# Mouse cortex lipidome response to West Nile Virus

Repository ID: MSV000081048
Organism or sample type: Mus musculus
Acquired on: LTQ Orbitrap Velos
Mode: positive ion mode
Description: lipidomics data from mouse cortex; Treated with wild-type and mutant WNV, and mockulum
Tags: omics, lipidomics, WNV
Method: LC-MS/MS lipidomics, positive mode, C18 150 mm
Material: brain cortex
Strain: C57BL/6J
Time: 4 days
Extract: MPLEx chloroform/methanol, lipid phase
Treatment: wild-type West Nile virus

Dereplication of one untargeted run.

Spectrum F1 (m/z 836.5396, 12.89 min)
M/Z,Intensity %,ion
95.085,15,C7H11+
109.101,11,C8H13+
117.070,11,C9H9+
131.085,15,C10H11+
133.102,14,C10H13+
207.997,23,
341.304,43,C21H41O3+
354.297,13,
651.534,100,
749.497,14,
-> Level 3: PS 40:6 | C46H78NO10P | [M+H]+.

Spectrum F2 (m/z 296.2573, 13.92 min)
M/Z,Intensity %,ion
95.086,37,C7H11+
109.101,35,C8H13+
121.101,49,C9H13+
127.112,36,C8H15O+
135.117,59,C10H15+
233.226,100,C17H29+ (loss of CH5NO2)
243.211,35,C18H27+ (loss of 2 H2O + NH3)
261.221,65,C18H29O+ (loss of H2O + NH3)
279.231,98,C18H31O2+ (loss of NH3)
296.258,33,precursor
-> The ion is C18H34NO2+.

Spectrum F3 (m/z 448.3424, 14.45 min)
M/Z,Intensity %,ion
93.070,24,C7H9+
95.085,31,C7H11+
107.085,20,C8H11+
109.101,16,C8H13+
119.085,16,C9H11+
121.101,26,C9H13+
133.101,17,C10H13+
144.102,26,C7H14NO2+
157.049,13,C7H9O4+
448.342,100,precursor
-> The ion is C27H46NO4+.

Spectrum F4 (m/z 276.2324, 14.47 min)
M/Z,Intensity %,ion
105.070,34,C8H9+
119.085,26,C9H11+
147.117,23,C11H15+
159.117,47,C12H15+
161.132,70,C12H17+
173.132,32,C13H17+
185.132,26,
241.195,100,C18H25+ (loss of H2O + NH3)
259.205,73,C18H27O+ (loss of NH3)
276.232,76,precursor
-> The ion is C18H30NO+.

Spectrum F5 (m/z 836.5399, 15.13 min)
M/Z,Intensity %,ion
109.101,11,C8H13+
117.070,12,C9H9+
119.085,10,C9H11+
131.085,12,C10H11+
184.072,10,
207.998,16,
341.303,42,C21H41O3+
385.272,12,
651.532,100,
749.488,12,
-> Lipid: PS 40:6 (C46H78NO10P, [M+H]+).

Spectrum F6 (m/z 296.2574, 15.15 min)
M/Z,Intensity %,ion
95.086,63,C7H11+
107.085,43,C8H11+
109.101,39,C8H13+
121.101,89,C9H13+
135.117,77,C10H15+
149.132,53,C11H17+
167.143,51,C11H19O+
233.226,100,C17H29+ (loss of CH5NO2)
261.221,50,C18H29O+ (loss of H2O + NH3)
279.232,46,C18H31O2+ (loss of NH3)
-> The ion is C18H34NO2+.

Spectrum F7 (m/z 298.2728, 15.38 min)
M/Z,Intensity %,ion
95.085,75,C7H11+
97.101,57,C7H13+
109.101,55,C8H13+
123.117,38,C9H15+
155.143,98,C10H19O+
245.226,100,C18H29+ (loss of 2 H2O + NH3)
253.252,63,C17H33O+ (loss of CH3NO)
263.237,100,C18H31O+ (loss of H2O + NH3)
281.247,94,C18H33O2+ (loss of NH3)
298.274,46,precursor
-> The ion is C18H36NO2+.
Ranked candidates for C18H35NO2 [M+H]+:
  CCCCCCCCCC(=O)CCCCCCCC(N)=O (in silico) 0.13
  10-oxooctadecanamide, CCCCCCCCC(=O)CCCCCCCCC(N)=O 0.03
  none of these 0.84

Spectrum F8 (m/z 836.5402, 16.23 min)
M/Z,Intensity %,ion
91.054,10,C7H7+
95.086,19,C7H11+
131.085,13,C10H11+
145.101,11,C11H13+
207.998,16,
341.304,46,C21H41O3+
385.273,11,C25H37O3+
651.534,100,
749.498,34,
836.528,10,
-> phosphatidylserine; PS 40:6; C46H78NO10P; [M+H]+.

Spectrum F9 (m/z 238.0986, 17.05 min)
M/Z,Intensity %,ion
116.968,8,
125.015,31,C7H6Cl+
152.026,5,C8H7ClN+ (loss of C5H10O)
163.031,4,C10H8Cl+ (loss of C3H9NO)
179.062,35,C11H12Cl+ (loss of C2H5NO)
189.046,4,C12H10Cl+ (loss of CH7NO)
196.039,7,
207.057,56,C12H12ClO+ (loss of CH5N)
220.088,58,C13H15ClN+ (loss of H2O)
238.099,100,precursor
-> [M+H]+ of C13H16ClNO: Ketamine, CNC1(c2ccccc2Cl)CCCCC1=O, or an isomer much like it. Class: Benzene and substituted derivatives.
Ranked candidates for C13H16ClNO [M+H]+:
  Ketamine, CNC1(c2ccccc2Cl)CCCCC1=O 0.46
  none of these 0.54

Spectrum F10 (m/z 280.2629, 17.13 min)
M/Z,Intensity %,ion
95.085,9,C7H11+
109.101,9,C8H13+
123.117,6,C9H15+
135.117,6,C10H15+
149.132,6,C11H17+
165.163,6,C12H21+
179.179,5,C13H23+
245.226,41,C18H29+ (loss of H2O + NH3)
263.237,59,C18H31O+ (loss of NH3)
280.263,100,precursor
-> The ion is C18H34NO+.

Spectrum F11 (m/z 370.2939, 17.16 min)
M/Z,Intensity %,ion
106.086,16,
116.968,25,
121.065,71,C8H9O+
128.954,22,
133.086,23,
139.075,9,C8H11O2+
165.091,74,C10H13O2+
195.036,94,
227.127,100,C12H19O4+
328.082,38,
-> Ion C21H40NO4+, likely [M+NH4]+ of C21H36O4; structure open.

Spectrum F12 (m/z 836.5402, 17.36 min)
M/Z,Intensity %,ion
91.055,13,C7H7+
95.085,26,C7H11+
119.086,11,C9H11+
131.085,16,C10H11+
207.998,26,
341.305,54,C21H41O3+
354.301,12,C21H40NO3+
398.273,12,
651.532,100,
749.495,26,
-> Fragments are those of a phosphatidylserine. Mass fits PS 40:6, C46H78NO10P, as [M+H]+.

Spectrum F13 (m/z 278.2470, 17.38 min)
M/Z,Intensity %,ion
95.086,24,C7H11+
109.101,24,C8H13+
123.117,25,C9H15+
135.117,14,C10H15+
137.132,14,C10H17+
149.132,17,C11H17+
163.148,16,C12H19+
243.211,46,C18H27+ (loss of H2O + NH3)
261.221,100,C18H29O+ (loss of NH3)
278.247,75,precursor
-> The ion is C18H32NO+.

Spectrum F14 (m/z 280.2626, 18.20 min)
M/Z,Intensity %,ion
95.085,8,C7H11+
109.101,8,C8H13+
123.117,6,C9H15+
135.117,5,C10H15+
149.132,5,C11H17+
165.163,5,C12H21+
179.179,5,C13H23+
245.226,40,C18H29+ (loss of H2O + NH3)
263.238,55,C18H31O+ (loss of NH3)
280.263,100,precursor
-> The ion is C18H34NO+. Class: Fatty Acyls.

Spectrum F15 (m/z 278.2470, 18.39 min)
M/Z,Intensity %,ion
95.085,16,C7H11+
109.101,17,C8H13+
123.117,16,C9H15+
135.117,10,C10H15+
137.132,11,C10H17+
149.132,12,C11H17+
163.148,15,C12H19+
243.210,45,C18H27+ (loss of H2O + NH3)
261.221,98,C18H29O+ (loss of NH3)
278.247,100,precursor
-> The ion is C18H32NO+.

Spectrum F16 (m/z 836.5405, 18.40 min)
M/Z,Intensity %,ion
91.054,18,C7H7+
95.086,21,C7H11+
109.101,12,C8H13+
119.085,11,C9H11+
184.073,14,
207.997,19,
341.304,39,C21H41O3+
385.274,14,C25H37O3+
651.533,100,
749.497,22,
-> PS 40:6, C46H78NO10P, [M+H]+; phosphatidylserine by its class-specific fragments.

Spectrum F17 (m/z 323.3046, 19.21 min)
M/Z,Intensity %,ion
95.086,56,C7H11+
109.101,100,C8H13+
112.930,25,
123.116,88,C9H15+
151.147,38,
163.150,33,
261.230,25,
300.153,36,
305.244,35,
305.298,47,
-> The ion is C20H39N2O+.

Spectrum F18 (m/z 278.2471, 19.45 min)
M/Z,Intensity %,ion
95.086,17,C7H11+
109.101,15,C8H13+
123.117,13,C9H15+
135.117,10,C10H15+
149.132,12,C11H17+
163.148,14,C12H19+
177.164,10,C13H21+
243.211,42,C18H27+ (loss of H2O + NH3)
261.221,85,C18H29O+ (loss of NH3)
278.248,100,precursor
-> The ion is C18H32NO+.

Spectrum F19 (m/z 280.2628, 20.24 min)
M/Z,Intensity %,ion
95.085,6,C7H11+
109.101,7,C8H13+
123.117,5,C9H15+
128.107,4,C7H14NO+
135.117,4,C10H15+
149.132,4,C11H17+
165.163,5,C12H21+
245.226,34,C18H29+ (loss of H2O + NH3)
263.237,51,C18H31O+ (loss of NH3)
280.263,100,precursor
-> The ion is C18H34NO+. Class: Fatty Acyls.

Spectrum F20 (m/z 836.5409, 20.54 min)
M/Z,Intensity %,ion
91.054,16,C7H7+
93.070,15,C7H9+
95.085,23,C7H11+
109.101,16,C8H13+
119.085,14,C9H11+
184.073,18,
207.998,24,
341.304,45,C21H41O3+
651.533,100,
749.502,12,
-> [M+H]+ of PS 40:6, C46H78NO10P (rule-based lipid annotation).
